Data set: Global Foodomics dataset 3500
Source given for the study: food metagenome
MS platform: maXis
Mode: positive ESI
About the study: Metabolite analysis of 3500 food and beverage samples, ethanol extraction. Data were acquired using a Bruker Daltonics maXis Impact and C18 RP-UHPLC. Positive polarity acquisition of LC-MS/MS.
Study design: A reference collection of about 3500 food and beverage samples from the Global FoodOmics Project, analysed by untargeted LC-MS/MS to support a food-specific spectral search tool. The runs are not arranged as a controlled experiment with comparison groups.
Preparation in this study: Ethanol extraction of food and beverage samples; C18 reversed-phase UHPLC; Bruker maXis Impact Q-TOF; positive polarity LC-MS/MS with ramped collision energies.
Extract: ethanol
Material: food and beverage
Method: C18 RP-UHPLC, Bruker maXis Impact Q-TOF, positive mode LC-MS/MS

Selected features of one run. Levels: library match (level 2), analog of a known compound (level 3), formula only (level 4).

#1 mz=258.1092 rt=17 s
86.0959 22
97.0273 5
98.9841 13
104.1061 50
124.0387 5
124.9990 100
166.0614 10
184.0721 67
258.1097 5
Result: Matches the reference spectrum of Glycero-3-phosphocholine. Formula C8H20NO6P, ion [M+H]+, structure C[N+](C)(C)CCOP(=O)([O-])OCC(O)CO. Regioisomers cannot be ruled out by MS2. (Lipids and lipid-like molecules / Glycerophospholipids).
Peaks:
  m/z 86.0959 C5H12N+ loss of C3H9O6P
  m/z 98.9841 H4O4P+ loss of C8H17NO2
  m/z 104.1061 C5H14NO+ choline
  m/z 124.9990 C2H6O4P+ loss of C6H15NO2
  m/z 166.0614 C5H13NO3P+ from *P(=O)([O-])OCC[N+](C)(C)C
  m/z 184.0721 C5H15NO4P+ phosphocholine head group
  m/z 258.1097 C8H21NO6P+ precursor

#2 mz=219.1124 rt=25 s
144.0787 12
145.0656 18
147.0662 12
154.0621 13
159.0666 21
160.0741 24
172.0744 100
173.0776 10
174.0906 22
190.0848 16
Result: C12H15N2O2+; most likely C12H14N2O2 as [M+H]+. No structure assigned. Likely class: Harmala alkaloids.
Candidates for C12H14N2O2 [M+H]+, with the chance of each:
  0.10 OCC1NCCc2c1[nH]c1ccc(O)cc21 (in silico)
  0.09 OCC1NCCc2c1[nH]c1c(O)cccc21
  0.07 OCC1NCCc2c1[nH]c1cc(O)ccc21 (in silico)
  0.04 OCC1NCCc2c1[nH]c1cccc(O)c21
  0.70 none of these
Peaks:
  m/z 147.0662 C9H9NO+•
  m/z 159.0666 C10H9NO+•
  m/z 160.0741 C10H10NO+ loss of C2H5NO
  m/z 172.0744 C11H10NO+ loss of CH5NO
  m/z 174.0906 C11H12NO+ loss of CH3NO
  m/z 190.0848 C11H12NO2+ loss of CH3N

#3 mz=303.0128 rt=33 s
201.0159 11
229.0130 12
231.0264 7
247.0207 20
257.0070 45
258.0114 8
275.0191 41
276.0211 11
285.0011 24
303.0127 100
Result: Ellagic acid, C14H6O8, [M+H]+, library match (level 2). SMILES O=c1oc2c(O)c(O)cc3c(=O)oc4c(O)c(O)cc1c4c23. Belongs to Phenylpropanoids and polyketides / Tannins.
Peaks:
  m/z 231.0264 C12H7O5+ loss of C2O3
  m/z 247.0207 C12H7O6+ loss of C2O2
  m/z 275.0191 C13H7O7+ loss of CO
  m/z 303.0127 C14H7O8+ precursor

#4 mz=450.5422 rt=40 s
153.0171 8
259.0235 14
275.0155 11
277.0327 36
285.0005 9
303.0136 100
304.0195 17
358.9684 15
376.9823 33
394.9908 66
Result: Unassigned.

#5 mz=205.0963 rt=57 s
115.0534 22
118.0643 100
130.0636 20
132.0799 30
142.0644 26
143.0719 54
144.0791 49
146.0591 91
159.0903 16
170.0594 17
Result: Putatively Tryptophan (C11H12N2O2, [M+H]+): NC(Cc1c[nH]c2ccccc12)C(=O)O. (Indoles and derivatives).
Peaks:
  m/z 115.0534 C9H7+ loss of C2H6N2O2
  m/z 118.0643 C8H8N+ from *c1c[nH]c2ccccc12
  m/z 130.0636 C9H8N+ indolylmethyl (quinolinium)
  m/z 132.0799 C9H10N+ from *Cc1c[nH]c2ccccc12
  m/z 142.0644 C10H8N+ loss of CH5NO2
  m/z 143.0719 C10H9N+•
  m/z 144.0791 C10H10N+ loss of CH3NO2
  m/z 146.0591 C9H8NO+ loss of C2H5NO
  m/z 159.0903 C10H11N2+ tryptophan immonium
  m/z 170.0594 C11H8NO+ loss of H2O + NH3

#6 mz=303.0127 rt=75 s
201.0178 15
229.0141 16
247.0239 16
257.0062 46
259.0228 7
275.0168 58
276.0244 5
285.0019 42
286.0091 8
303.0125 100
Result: [M+H]+, C14H6O8, O=c1oc2c(O)c(O)cc3c(=O)oc4c(O)c(O)cc1c4c23, Ellagic acid [level 2] Isomers are not excluded. Class: Phenylpropanoids and polyketides / Tannins.
Peaks:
  m/z 247.0239 C12H7O6+ loss of C2O2
  m/z 259.0228 C13H7O6+ loss of CO2
  m/z 275.0168 C13H7O7+ loss of CO
  m/z 303.0125 C14H7O8+ precursor

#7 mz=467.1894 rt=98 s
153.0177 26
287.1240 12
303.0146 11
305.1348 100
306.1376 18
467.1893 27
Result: C21H32NaO10+; most likely C21H32O10 as [M+Na]+. No structure assigned.
Peaks:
  m/z 153.0177 C7H5O4+
  m/z 287.1240 C15H20NaO4+ loss of C6H12O6
  m/z 305.1348 C15H22NaO5+ loss of C6H10O5
  m/z 467.1893 C21H32NaO10+ precursor

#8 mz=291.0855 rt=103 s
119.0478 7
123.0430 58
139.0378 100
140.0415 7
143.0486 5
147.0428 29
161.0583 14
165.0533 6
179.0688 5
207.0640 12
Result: [M+H]+ of epicatechin (C15H14O6); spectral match. Oc1cc(O)c2c(c1)OC(c1ccc(O)c(O)c1)C(O)C2 Alternative with the same formula: 3`,4,4`,5,7-Pentahydroxyflavan (Oc1cc(O)c2c(c1)OC(c1ccc(O)c(O)c1)CC2O). Compound class: Flavonoids.
Peaks:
  m/z 119.0478 C8H7O+ loss of C7H8O5
  m/z 123.0430 C7H7O2+ loss of C8H8O4
  m/z 139.0378 C7H7O3+ loss of C8H8O3
  m/z 143.0486 C10H7O+ loss of C5H8O5
  m/z 147.0428 C9H7O2+ loss of C6H8O4
  m/z 161.0583 C10H9O2+ loss of C5H6O4
  m/z 165.0533 C9H9O3+ loss of C6H6O3
  m/z 179.0688 C10H11O3+ loss of C5H4O3
  m/z 207.0640 C11H11O4+ loss of C4H4O2

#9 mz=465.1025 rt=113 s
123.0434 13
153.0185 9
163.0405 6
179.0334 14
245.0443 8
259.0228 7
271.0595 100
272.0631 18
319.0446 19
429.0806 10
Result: Ion formula C21H21O12+; adduct and structure open.
Peaks:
  m/z 123.0434 C7H7O2+
  m/z 153.0185 C7H5O4+
  m/z 179.0334 C9H7O4+
  m/z 245.0443 C13H9O5+
  m/z 259.0228 C13H7O6+
  m/z 271.0595 C15H11O5+ loss of C6H10O7
  m/z 319.0446 C15H11O8+ loss of C6H10O4
  m/z 429.0806 C21H17O10+ loss of 2 H2O

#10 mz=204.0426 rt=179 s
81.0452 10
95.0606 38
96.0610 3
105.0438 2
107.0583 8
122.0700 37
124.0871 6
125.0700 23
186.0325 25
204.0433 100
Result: C6H10N3O3S+; most likely C6H9N3O3S as [M+H]+. No structure assigned.
Peaks:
  m/z 81.0452 C4H5N2+ loss of C2H5NO3S
  m/z 95.0606 C5H7N2+ loss of CH3NO3S
  m/z 105.0438 C6H5N2+ loss of H5NO3S
  m/z 122.0700 C6H8N3+ loss of H2O3S
  m/z 124.0871 C6H10N3+ loss of SO3
  m/z 125.0700 C6H9N2O+ loss of HNO2S
  m/z 186.0325 C6H8N3O2S+ loss of H2O
  m/z 204.0433 C6H10N3O3S+ precursor

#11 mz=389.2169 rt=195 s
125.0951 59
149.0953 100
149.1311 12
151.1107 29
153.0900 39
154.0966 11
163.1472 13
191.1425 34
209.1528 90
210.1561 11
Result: C19H33O8+; most likely C19H32O8 as [M+H]+. No structure assigned. Likely class: Fatty Acyls.
Peaks:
  m/z 125.0951 C8H13O+
  m/z 149.0953 C10H13O+
  m/z 149.1311 C11H17+
  m/z 151.1107 C10H15O+
  m/z 153.0900 C9H13O2+
  m/z 163.1472 C12H19+
  m/z 191.1425 C13H19O+ loss of C6H14O7
  m/z 209.1528 C13H21O2+ loss of C6H12O6

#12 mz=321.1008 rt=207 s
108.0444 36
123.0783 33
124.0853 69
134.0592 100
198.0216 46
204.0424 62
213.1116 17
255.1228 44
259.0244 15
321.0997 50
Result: [M+H]+ of N4-Acetylsulfamethazine (C14H16N4O3S); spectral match. CC(=O)Nc1ccc(S(=O)(=O)Nc2nc(C)cc(C)n2)cc1. Compound class: Benzene and substituted derivatives.
Peaks:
  m/z 123.0783 C6H9N3+•
  m/z 124.0853 C6H10N3+ from *Nc1nc(C)cc(C)n1
  m/z 134.0592 C8H8NO+ from *c1ccc(NC(C)=O)cc1
  m/z 198.0216 C8H8NO3S+ from *S(=O)(=O)c1ccc(NC(C)=O)cc1
  m/z 204.0424 C6H10N3O3S+ loss of C8H7N
  m/z 213.1116 C12H13N4+ loss of C2H4O3S
  m/z 255.1228 C14H15N4O+ loss of H2O2S
  m/z 321.0997 C14H17N4O3S+ precursor

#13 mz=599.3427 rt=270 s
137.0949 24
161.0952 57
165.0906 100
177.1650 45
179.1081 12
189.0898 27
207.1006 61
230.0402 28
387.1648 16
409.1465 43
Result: Unassigned.

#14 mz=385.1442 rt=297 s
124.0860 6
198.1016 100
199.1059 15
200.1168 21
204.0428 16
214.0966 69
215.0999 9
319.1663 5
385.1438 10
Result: C18H21N6O2S+; most likely C18H20N6O2S as [M+H]+. No structure assigned. Likely class: Benzene and substituted derivatives.
Candidates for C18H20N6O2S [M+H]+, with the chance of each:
  0.23 Cc1cc(C)nc(Nc2ccc(S(=O)(=O)Nc3nc(C)cc(C)n3)cc2)n1 (in silico)
  0.77 none of these
Peaks:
  m/z 124.0860 C6H10N3+
  m/z 200.1168 C12H14N3+ loss of C6H7N3O2S
  m/z 214.0966 C12H12N3O+ loss of C6H9N3OS
  m/z 319.1663 C18H19N6+ loss of H2O2S
  m/z 385.1438 C18H21N6O2S+ precursor

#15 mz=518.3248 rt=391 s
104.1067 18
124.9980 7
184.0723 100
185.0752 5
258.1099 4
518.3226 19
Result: LPC 18:3, C26H48NO7P, [M+H]+; lysophosphatidylcholine by its class-specific fragments.
Peaks:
  m/z 104.1067 C5H14NO+
  m/z 184.0723 C5H15NO4P+
  m/z 518.3226 C26H49NO7P+ precursor

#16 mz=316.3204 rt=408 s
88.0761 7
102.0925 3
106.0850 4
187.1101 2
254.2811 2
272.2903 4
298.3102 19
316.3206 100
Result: Ion formula C19H42NO2+; adduct and structure open.
Peaks:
  m/z 254.2811 C17H36N+ loss of C2H6O2
  m/z 298.3102 C19H40NO+ loss of H2O
  m/z 316.3206 C19H42NO2+ precursor

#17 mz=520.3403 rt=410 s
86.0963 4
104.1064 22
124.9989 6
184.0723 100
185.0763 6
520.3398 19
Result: Level 3: LPC 18:2 | C26H50NO7P | [M+H]+.
Peaks:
  m/z 86.0963 C5H12N+
  m/z 104.1064 C5H14NO+
  m/z 124.9989 C2H6O4P+
  m/z 184.0723 C5H15NO4P+
  m/z 520.3398 C26H51NO7P+ precursor

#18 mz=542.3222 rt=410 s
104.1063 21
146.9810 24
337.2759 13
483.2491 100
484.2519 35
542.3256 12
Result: C26H50NNaO7P+; most likely C26H50NO7P as [M+Na]+. No structure assigned. Likely class: Glycerophospholipids.
Peaks:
  m/z 104.1063 C5H14NO+
  m/z 146.9810 C2H5NaO4P+
  m/z 337.2759 C24H35N+•
  m/z 483.2491 C23H41NaO7P+ loss of C3H9N

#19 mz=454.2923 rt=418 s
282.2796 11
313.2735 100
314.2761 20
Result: lysophosphatidylethanolamine; LPE 16:0; C21H44NO7P; [M+H]+. The spectrum gives chain length, not branching or attachment site.
Peaks:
  m/z 282.2796 C18H36NO+ loss of C3H9O6P
  m/z 313.2735 C19H37O3+ loss of C2H8NO4P

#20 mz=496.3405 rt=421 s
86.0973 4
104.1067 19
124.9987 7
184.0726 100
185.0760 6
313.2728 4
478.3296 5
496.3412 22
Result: Fragments are those of a lysophosphatidylcholine. Mass fits LPC 16:0, C24H50NO7P, as [M+H]+. Branching and the place of the chain on the backbone are not determined.
Peaks:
  m/z 104.1067 C5H14NO+
  m/z 124.9987 C2H6O4P+
  m/z 184.0726 C5H15NO4P+
  m/z 313.2728 C19H37O3+ loss of C5H14NO4P
  m/z 478.3296 C24H49NO6P+ loss of H2O
  m/z 496.3412 C24H51NO7P+ precursor

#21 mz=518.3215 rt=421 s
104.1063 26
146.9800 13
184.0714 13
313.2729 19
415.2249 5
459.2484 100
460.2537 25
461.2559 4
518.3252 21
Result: [M+Na]+ of LPC 16:0, C24H50NO7P.
Peaks:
  m/z 104.1063 C5H14NO+
  m/z 146.9800 C2H5NaO4P+
  m/z 313.2729 C19H37O3+
  m/z 459.2484 C21H41NaO7P+ loss of C3H9N
  m/z 518.3252 C24H50NNaO7P+ precursor

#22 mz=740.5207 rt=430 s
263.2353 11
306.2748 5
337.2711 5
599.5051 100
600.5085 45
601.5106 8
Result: Fragments are those of a phosphatidylethanolamine. Mass fits PE 36:4, C41H74NO8P, as [M+H]+.
Peaks:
  m/z 263.2353 C18H31O+
  m/z 337.2711 C21H37O3+

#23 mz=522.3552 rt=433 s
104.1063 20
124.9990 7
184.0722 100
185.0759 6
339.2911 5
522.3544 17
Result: lysophosphatidylcholine; LPC 18:1; C26H52NO7P; [M+H]+. The chain is known only by its carbons and double bonds.
Peaks:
  m/z 104.1063 C5H14NO+
  m/z 124.9990 C2H6O4P+
  m/z 184.0722 C5H15NO4P+
  m/z 522.3544 C26H53NO7P+ precursor

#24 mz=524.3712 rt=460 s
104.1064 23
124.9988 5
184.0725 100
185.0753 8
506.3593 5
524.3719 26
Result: Fragments are those of a lysophosphatidylcholine. Mass fits LPC 18:0, C26H54NO7P, as [M+H]+. Branching and the place of the chain on the backbone are not determined.
Peaks:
  m/z 104.1064 C5H14NO+
  m/z 124.9988 C2H6O4P+
  m/z 184.0725 C5H15NO4P+
  m/z 506.3593 C26H53NO6P+ loss of H2O
  m/z 524.3719 C26H55NO7P+ precursor

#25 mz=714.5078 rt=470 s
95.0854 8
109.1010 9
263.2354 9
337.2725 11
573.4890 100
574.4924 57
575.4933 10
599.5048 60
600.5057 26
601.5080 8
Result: Lipid: PE 34:3 (C39H72NO8P, [M+H]+). Only the total of carbons and double bonds is known.
Peaks:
  m/z 95.0854 C7H11+
  m/z 109.1010 C8H13+
  m/z 263.2354 C18H31O+
  m/z 337.2725 C21H37O3+
  m/z 573.4890 C37H65O4+ loss of C2H8NO4P
  m/z 574.4924 C33H69NO4P+ loss of C6H4O4

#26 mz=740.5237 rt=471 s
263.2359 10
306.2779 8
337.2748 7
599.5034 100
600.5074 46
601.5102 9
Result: Fragments are those of a phosphatidylethanolamine. Mass fits PE 36:4, C41H74NO8P, as [M+H]+. Sum composition; the individual chains are not resolved.
Peaks:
  m/z 263.2359 C18H31O+
  m/z 306.2779 C20H36NO+
  m/z 599.5034 C39H67O4+ loss of C2H8NO4P

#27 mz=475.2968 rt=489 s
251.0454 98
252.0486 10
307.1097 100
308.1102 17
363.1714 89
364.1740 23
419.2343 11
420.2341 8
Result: C28H44O4P+; most likely C28H43O4P as [M+H]+. No structure assigned. Likely class: Organic phosphoric acids and derivatives.
Candidates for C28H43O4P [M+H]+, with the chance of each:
  0.30 bis(2,4-ditert-butylphenyl) hydrogen phosphate, CC(C)(C)c1ccc(OP(=O)(O)Oc2ccc(C(C)(C)C)cc2C(C)(C)C)c(C(C)(C)C)c1
  0.07 bis(2,6-ditert-butylphenyl) hydrogen phosphate, CC(C)(C)c1cccc(C(C)(C)C)c1OP(=O)(O)Oc1c(C(C)(C)C)cccc1C(C)(C)C
  0.04 CC(C)(C)CC(C)(C)c1ccc(OP(=O)(O)Oc2ccc(C(C)(C)CC(C)(C)C)cc2)cc1
  0.03 bis(3,5-ditert-butylphenyl) hydrogen phosphate, CC(C)(C)c1cc(OP(=O)(O)Oc2cc(C(C)(C)C)cc(C(C)(C)C)c2)cc(C(C)(C)C)c1
  0.56 none of these
Peaks:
  m/z 251.0454 C12H12O4P+
  m/z 307.1097 C16H20O4P+ loss of C12H24
  m/z 363.1714 C20H28O4P+ loss of C8H16
  m/z 419.2343 C24H36O4P+ loss of C4H8

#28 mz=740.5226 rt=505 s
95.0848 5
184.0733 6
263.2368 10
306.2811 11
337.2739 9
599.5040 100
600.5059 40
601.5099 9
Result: Ion formula C41H75NO8P+; adduct and structure open. Likely class: Glycerophospholipids.
Peaks:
  m/z 95.0848 C7H11+
  m/z 184.0733 C5H15NO4P+
  m/z 263.2368 C18H31O+
  m/z 337.2739 C21H37O3+
  m/z 599.5040 C39H67O4+ loss of C2H8NO4P

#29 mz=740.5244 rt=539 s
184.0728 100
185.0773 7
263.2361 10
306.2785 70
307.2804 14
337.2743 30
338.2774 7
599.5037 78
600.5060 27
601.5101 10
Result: Ion formula C41H75NO8P+; adduct and structure open. Likely class: Glycerophospholipids.
Peaks:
  m/z 184.0728 C5H15NO4P+
  m/z 263.2361 C18H31O+
  m/z 306.2785 C20H36NO+
  m/z 599.5037 C39H67O4+ loss of C2H8NO4P

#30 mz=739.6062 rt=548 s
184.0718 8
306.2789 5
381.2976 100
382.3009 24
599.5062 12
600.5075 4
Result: Ion formula C42H84NaO8+; adduct and structure open.

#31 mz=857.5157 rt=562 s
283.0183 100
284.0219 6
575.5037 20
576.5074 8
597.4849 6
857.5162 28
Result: C43H79NaO13P+; most likely C43H79O13P as [M+Na]+. No structure assigned. Likely class: Glycerophospholipids.
Peaks:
  m/z 575.5037 C37H67O4+
  m/z 857.5162 C43H79NaO13P+ precursor

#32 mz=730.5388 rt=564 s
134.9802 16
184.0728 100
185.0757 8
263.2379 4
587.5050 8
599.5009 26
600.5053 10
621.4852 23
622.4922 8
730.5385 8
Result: phosphatidylcholine; PC 32:2; C40H76NO8P; [M+H]+. Sum composition; the individual chains are not resolved.
Peaks:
  m/z 184.0728 C5H15NO4P+
  m/z 599.5009 C39H67O4+ loss of CH10NO4P
  m/z 622.4922 C37H69NO4P+ loss of C3H8O4
  m/z 730.5385 C40H77NO8P+ precursor

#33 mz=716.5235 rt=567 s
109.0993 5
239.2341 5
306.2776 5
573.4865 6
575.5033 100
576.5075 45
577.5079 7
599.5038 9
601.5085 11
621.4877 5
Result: phosphatidylethanolamine; PE 34:2; C39H74NO8P; [M+H]+.
Peaks:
  m/z 239.2341 C16H31O+
  m/z 306.2776 C20H36NO+
  m/z 573.4865 C37H65O4+ loss of C2H10NO4P
  m/z 575.5033 C37H67O4+ loss of C2H8NO4P

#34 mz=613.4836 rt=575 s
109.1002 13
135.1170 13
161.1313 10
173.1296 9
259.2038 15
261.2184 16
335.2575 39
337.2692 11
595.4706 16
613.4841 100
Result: C39H65O5+; most likely C39H64O5 as [M+H]+. No structure assigned. Likely class: Glycerolipids.
Peaks:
  m/z 109.1002 C8H13+
  m/z 135.1170 C10H15+
  m/z 161.1313 C12H17+
  m/z 259.2038 C18H27O+
  m/z 261.2184 C18H29O+
  m/z 335.2575 C21H35O3+
  m/z 595.4706 C39H63O4+ loss of H2O
  m/z 613.4841 C39H65O5+ precursor

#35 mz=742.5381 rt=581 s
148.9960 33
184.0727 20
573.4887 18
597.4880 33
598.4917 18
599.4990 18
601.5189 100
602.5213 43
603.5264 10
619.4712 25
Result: Ion formula C41H77NO8P+; adduct and structure open. Likely class: Glycerophospholipids.
Peaks:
  m/z 184.0727 C5H15NO4P+
  m/z 597.4880 C39H65O4+ loss of C2H12NO4P
  m/z 598.4917 C35H69NO4P+ loss of C6H8O4
  m/z 599.4990 C39H67O4+ loss of C2H10NO4P
  m/z 601.5189 C39H69O4+ loss of C2H8NO4P

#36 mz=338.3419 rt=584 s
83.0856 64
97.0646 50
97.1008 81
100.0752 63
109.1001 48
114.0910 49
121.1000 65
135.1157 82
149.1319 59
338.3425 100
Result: Ion formula C22H44NO+; adduct and structure open. Likely class: Fatty Acyls.
Peaks:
  m/z 83.0856 C6H11+
  m/z 97.0646 C6H9O+
  m/z 97.1008 C7H13+
  m/z 100.0752 C5H10NO+
  m/z 109.1001 C8H13+
  m/z 114.0910 C6H12NO+
  m/z 121.1000 C9H13+
  m/z 135.1157 C10H15+
  m/z 149.1319 C11H17+ loss of C11H27NO
  m/z 338.3425 C22H44NO+ precursor

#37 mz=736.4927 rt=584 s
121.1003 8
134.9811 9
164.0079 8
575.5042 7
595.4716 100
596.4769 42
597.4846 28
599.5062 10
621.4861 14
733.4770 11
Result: phosphatidylethanolamine; PE 36:6; C41H70NO8P; [M+H]+. Sum composition; the individual chains are not resolved.
Peaks:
  m/z 121.1003 C9H13+
  m/z 595.4716 C39H63O4+ loss of C2H8NO4P
  m/z 597.4846 C39H65O4+ loss of C2H6NO4P
  m/z 621.4861 C37H68NO4P+•

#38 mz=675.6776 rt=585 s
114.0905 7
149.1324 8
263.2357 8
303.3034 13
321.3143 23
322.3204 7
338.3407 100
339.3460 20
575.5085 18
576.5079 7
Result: Ion formula C44H87N2O2+; adduct and structure open. Likely class: Fatty Acyls.
Peaks:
  m/z 114.0905 C6H12NO+
  m/z 149.1324 C11H17+
  m/z 263.2357 C18H31O+
  m/z 303.3034 C22H39+
  m/z 321.3143 C22H41O+
  m/z 338.3407 C22H44NO+
